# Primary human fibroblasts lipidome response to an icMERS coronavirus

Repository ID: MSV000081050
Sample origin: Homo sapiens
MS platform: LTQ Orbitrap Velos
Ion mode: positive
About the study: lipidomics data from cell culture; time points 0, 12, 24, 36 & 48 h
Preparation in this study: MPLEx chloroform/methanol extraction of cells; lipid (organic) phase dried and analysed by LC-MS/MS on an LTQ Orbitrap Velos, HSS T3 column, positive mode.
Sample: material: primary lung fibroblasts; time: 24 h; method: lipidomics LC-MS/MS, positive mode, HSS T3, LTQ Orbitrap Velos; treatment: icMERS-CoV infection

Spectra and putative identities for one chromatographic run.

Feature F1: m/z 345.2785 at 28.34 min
149.0598 2
173.0963 33 C12H13O+
177.0911 7 C11H13O2+
201.1276 100 C14H17O+
215.1437 3
219.1382 6 C14H19O2+
345.2789 59 precursor
Best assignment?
The ion is C23H37O2+.

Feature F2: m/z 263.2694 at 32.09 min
132.1383 100 C7H18NO+
146.1531 3
220.9254 4
Identity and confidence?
The ion is C14H35N2O2+.

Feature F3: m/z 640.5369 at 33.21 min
97.1010 17 C7H13+
117.0908 8 C6H13O2+
133.0860 100
173.9240 5
177.1118 26
227.9770 4
339.7803 5
362.9297 6
466.7353 5
506.2897 4
What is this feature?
C34H74NO9+; most likely C34H70O9 as [M+NH4]+. No structure assigned. Class: Organooxygen compounds.
Possible structures for C34H70O9 [M+NH4]+ (probability): CCCCCCCCCCCCCCCCCCOCCOCCOCCOCCOCCOCCOCCOCCO, p=0.51 | something else, p=0.49

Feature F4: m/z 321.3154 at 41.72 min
95.0853 31 C7H11+
97.1009 29 C7H13+
109.1009 26 C8H13+
111.1169 20 C8H15+
121.1015 10 C9H13+
123.1171 17 C9H15+
135.1168 18 C10H15+
149.1323 12 C11H17+
303.3051 39 C22H39+ (loss of H2O)
321.3141 100 precursor
Annotation?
The ion is C22H41O+. Class: Fatty Acyls.

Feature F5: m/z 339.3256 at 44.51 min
95.0852 100 C7H11+
97.1011 97 C7H13+
109.1012 66 C8H13+
111.1166 54 C8H15+
121.1013 89 C9H13+
123.1172 49 C9H15+
135.1171 70 C10H15+
149.1326 53 C11H17+
163.1479 30 C12H19+
265.2516 36 C18H33O+ (loss of C4H10O)
What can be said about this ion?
The ion is C22H43O2+.

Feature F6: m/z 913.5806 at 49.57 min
95.0853 7 C7H11+
283.0190 21
284.0225 11 C15H9O4P+•
285.0226 9 C4H14O12P+
295.2431 14 C22H31+
313.2532 45 C22H33O+
341.3053 51 C21H41O3+
369.2788 100 C25H37O2+
387.2905 12 C25H39O3+
653.5504 63
What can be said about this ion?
C49H86O13P+; most likely C49H85O13P as [M+H]+. No structure assigned. Class: Glycerophospholipids.

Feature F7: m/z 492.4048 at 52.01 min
224.2377 6 C15H30N+
236.2377 51 C16H30N+
252.2691 13 C17H34N+
254.2483 9 C16H32NO+
264.2687 100 C18H34N+
282.2795 19 C18H36NO+
Identity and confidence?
Best ion formula, uncertain: C30H54NO4+.

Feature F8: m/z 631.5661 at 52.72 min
95.0853 42 C7H11+
97.1010 13 C7H13+
107.0855 7 C8H11+
109.1011 28 C8H13+
121.1012 13 C9H13+
123.1169 16 C9H15+
135.1169 9 C10H15+
137.1327 8 C10H17+
291.2688 13 C20H35O+
631.5653 100 precursor
Best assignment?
Best ion formula, uncertain: C41H75O4+.

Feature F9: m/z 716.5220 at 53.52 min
95.0853 4 C7H11+
97.1010 3
109.1012 3
121.1012 5 C9H13+
135.1170 6 C10H15+
184.0736 73 C5H15NO4P+
237.2217 8 C16H29O+
265.2528 8 C18H33O+
575.5037 100 C37H67O4+
576.5070 14
What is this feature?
The ion is C39H75NO8P+. Class: Glycerophospholipids.

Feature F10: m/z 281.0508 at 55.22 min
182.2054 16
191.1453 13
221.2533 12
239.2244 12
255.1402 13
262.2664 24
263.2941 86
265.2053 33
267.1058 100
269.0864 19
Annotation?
Unknown.

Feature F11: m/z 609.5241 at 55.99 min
93.0696 46 C7H9+
95.0852 77 C7H11+
97.0645 34 C6H9O+
107.0854 36 C8H11+
109.1010 47 C8H13+
119.0855 33 C9H11+
121.1012 45 C9H13+
135.1169 34 C10H15+
279.2681 100 C19H35O+
609.5248 84 precursor
Best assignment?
Formula C41H68O3 ([M+H]+), rings plus double bonds: 8. No structure assigned.

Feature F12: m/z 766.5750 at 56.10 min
184.0723 100 C9H12O4+•
480.4490 3
526.4472 12
625.6823 47
668.7031 2
What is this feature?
[M+H]+ of PC O-36:5, C44H80NO7P (rule-based lipid annotation).

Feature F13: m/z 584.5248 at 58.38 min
296.3312 100 C20H42N+
426.4309 68 C27H56NO2+
440.4464 51 C28H58NO2+
454.4612 33 C29H60NO2+
482.4931 27 C31H64NO2+
496.5093 29 C32H66NO2+ (loss of C3H4O3)
510.5258 32 C33H68NO2+ (loss of C2H2O3)
524.5394 49
538.5557 44
566.5891 47
Best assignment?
The ion is C35H70NO5+. Class: Glycerolipids.

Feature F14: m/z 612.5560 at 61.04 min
264.2686 100 C18H34N+
313.2740 18 C19H37O3+
339.2898 14 C21H39O3+
355.0710 13
357.0672 23
454.4626 14 C29H60NO2+
468.4782 14 C30H62NO2+
482.4919 13 C31H64NO2+
510.5257 14 C33H68NO2+
594.6268 13
Best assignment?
The ion is C37H74NO5+. Class: Glycerolipids.

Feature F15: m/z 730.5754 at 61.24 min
95.0854 3
109.1012 3
121.1012 3
135.1171 3
184.0737 5 C5H15NO4P+
265.2529 3
294.3158 10 C20H40N+
339.2896 100 C21H39O3+
367.3212 5 C23H43O3+
392.2929 16
Which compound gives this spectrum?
The ion is C41H81NO7P+. Class: Glycerophospholipids.

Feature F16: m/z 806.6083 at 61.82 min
91.0540 10 C7H7+
95.0853 11 C7H11+
119.0856 11 C9H11+
121.1012 10 C9H13+
131.0856 11 C10H11+
184.0736 37 C5H15NO4P+
294.3156 20 C20H40N+
361.2738 14 C23H37O3+
392.2926 33 C20H43NO4P+
415.3209 100 C27H43O3+
Identity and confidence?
The ion is C47H85NO7P+. Class: Glycerophospholipids.

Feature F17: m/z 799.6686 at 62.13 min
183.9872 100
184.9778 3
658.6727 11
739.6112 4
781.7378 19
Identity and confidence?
Unassigned.

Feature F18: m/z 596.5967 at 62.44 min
95.0853 2 C7H11+
238.2533 3 C16H32N+
256.2638 6 C16H34NO+
266.2845 20 C18H36N+
284.2950 37 C18H38NO+
302.3055 7 C18H40NO2+
312.3262 20 C20H42NO+
340.3576 3 C22H46NO+
560.5760 7 C38H74NO+ (loss of 2 H2O)
578.5868 100 C38H76NO2+ (loss of H2O)
What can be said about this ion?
Cer 38:0;O2, C38H77NO3, [M+H]+ (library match). Compound class: ceramide.

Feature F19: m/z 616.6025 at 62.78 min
238.2536 9 C16H32N+
250.2536 72 C17H32N+
252.2691 12 C17H34N+
264.2689 100 C18H34N+
268.2639 14 C17H34NO+
282.2797 21 C18H36NO+
598.5932 4
616.6013 4 precursor
What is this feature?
The ion is C41H78NO2+. Class: Sphingolipids.

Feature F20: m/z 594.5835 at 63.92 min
282.2793 4 C18H36NO+
310.3104 100 C20H40NO+
311.2938 5
328.3210 35 C20H42NO2+
Annotation?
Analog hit: Cer 36:0;O2 | [M+H]+ | delta +26.0157 | +C2H2. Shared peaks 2, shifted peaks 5. So [M+H]+ of C38H75NO3. The scaffold is a hypothesis.

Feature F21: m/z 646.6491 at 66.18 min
252.2689 8 C17H34N+
264.2688 65 C18H34N+
266.2846 13 C18H36N+
278.2845 100 C19H36N+
282.2794 13 C18H36NO+
296.2949 20 C19H38NO+
368.3890 3
628.6407 2
646.6505 4 precursor
What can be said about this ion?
ceramide; Cer 43:1;O2; C43H85NO3; [M+H-H2O]+. Sum composition; the individual chains are not resolved.

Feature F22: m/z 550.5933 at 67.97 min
267.2684 4 C18H35O+
280.3003 1
282.3156 1 C19H40N+
284.2953 1
294.3157 20 C20H40N+
296.3313 19 C20H42N+
298.3104 2 C19H40NO+
300.3262 2 C19H42NO+
532.5817 12 C37H74N+ (loss of H2O)
550.5898 100 precursor
Which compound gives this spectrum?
The ion is C37H76NO+.

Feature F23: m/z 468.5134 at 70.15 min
272.2953 9 C17H38NO+
282.3159 3
338.3784 70 C23H48N+
339.3859 4
340.3940 33 C23H50N+
356.3891 100 C23H50NO+
412.4510 3
424.4876 4
468.5138 77 precursor
Which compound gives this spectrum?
C31H66NO+; most likely C31H66NO as [M]+. No structure assigned.

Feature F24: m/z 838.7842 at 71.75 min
95.0854 8 C7H11+
146.9819 14
184.0736 36
537.4880 16 C34H65O4+
551.5041 28 C35H67O4+
565.5192 58 C36H69O4+
579.5350 12 C37H71O4+
654.6146 16
655.6196 100
779.6129 37
Identity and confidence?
Lipid: TG 49:0 (C52H100O6, [M+NH4]+). Only the total of carbons and double bonds is known.

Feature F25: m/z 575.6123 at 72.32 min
95.0854 100 C7H11+
97.1011 70 C7H13+
109.1012 88 C8H13+
111.1169 41 C8H15+
123.1170 45 C9H15+
125.1326 13 C9H17+
137.1327 20 C10H17+
151.1484 7 C11H19+
263.2736 6 C19H35+
557.6029 39 C40H77+ (loss of H2O)
Best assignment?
C40H79O+; most likely C40H78O as [M+H]+. No structure assigned.
Possible structures for C40H78O [M+H]+ (probability): C=C(CCCC(C)CCCC(C)CCCC(C)C)C(CO)CC=C(C)CCCC(C)CCCC(C)CCCC(C)C, p=0.04 | CC(=CCC(O)C=C(C)CCCC(C)CCCC(C)CCCC(C)C)CCCC(C)CCCC(C)CCCC(C)C, p=0.04 | CCCCCCCCC=CCCCCCCCCCCCCCCCCCCCCCCCCCCCCC(C)=O (in silico), p=0.03 | something else, p=0.89

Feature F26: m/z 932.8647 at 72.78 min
95.0853 29 C7H11+
109.1012 22 C8H13+
265.2527 18 C18H33O+
577.5193 17 C37H69O4+
603.5348 38 C39H71O4+
605.5505 41 C39H73O4+
631.5657 57 C41H75O4+
633.5818 100 C41H77O4+
659.5970 42 C43H79O4+
661.6133 29 C43H81O4+
Identity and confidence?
[M+NH4]+ of TG 56:2, C59H110O6 (rule-based lipid annotation).

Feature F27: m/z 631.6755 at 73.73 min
95.0853 100 C7H11+
97.1010 72 C7H13+
109.1012 86 C8H13+
111.1168 42 C8H15+
123.1169 45 C9H15+
125.1326 12 C9H17+
137.1327 20 C10H17+
151.1481 8 C11H19+
319.3361 9 C23H43+
613.6652 41 C44H85+ (loss of H2O)
Identity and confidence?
C44H87O+; most likely C44H86O as [M+H]+. No structure assigned.
Possible structures for C44H86O [M+H]+ (probability): CCCCCCCCC=CCCCCCCCCCCCCC(O)CCCCCCCCCCCC=CCCCCCCCC (in silico), p=0.08 | CCCCCCCCC=CCCCCCCCCCCCCCC(=O)CCCCCCCCCCCCCCCCCCCC (in silico), p=0.03 | something else, p=0.89

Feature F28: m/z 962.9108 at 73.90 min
95.0854 25 C7H11+
97.1010 17 C7H13+
109.1012 20 C8H13+
123.1169 14 C9H15+
549.4883 36 C35H65O4+
577.5191 76 C37H69O4+
661.6143 22 C43H81O4+
663.6292 79 C43H83O4+
689.6446 100 C45H85O4+
691.6611 44 C45H87O4+
Identity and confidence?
triacylglycerol; TG 58:1; C61H116O6; [M+NH4]+.

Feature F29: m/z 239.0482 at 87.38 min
116.9679 6
138.0005 64 C6H4NOS+
138.9845 5
156.0107 8 C6H6NO2S+ (loss of C4H5NO)
162.0005 32
179.0271 100 C8H7N2OS+ (loss of C2H4O2)
180.0111 8 C8H6NO2S+ (loss of C2H5NO)
180.9951 51 C8H5O3S+ (loss of C2H6N2)
196.0394 9
197.0388 24 C8H9N2O2S+ (loss of C2H2O)
What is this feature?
Best formula C10H10N2O3S as [M+H]+; not identified further.
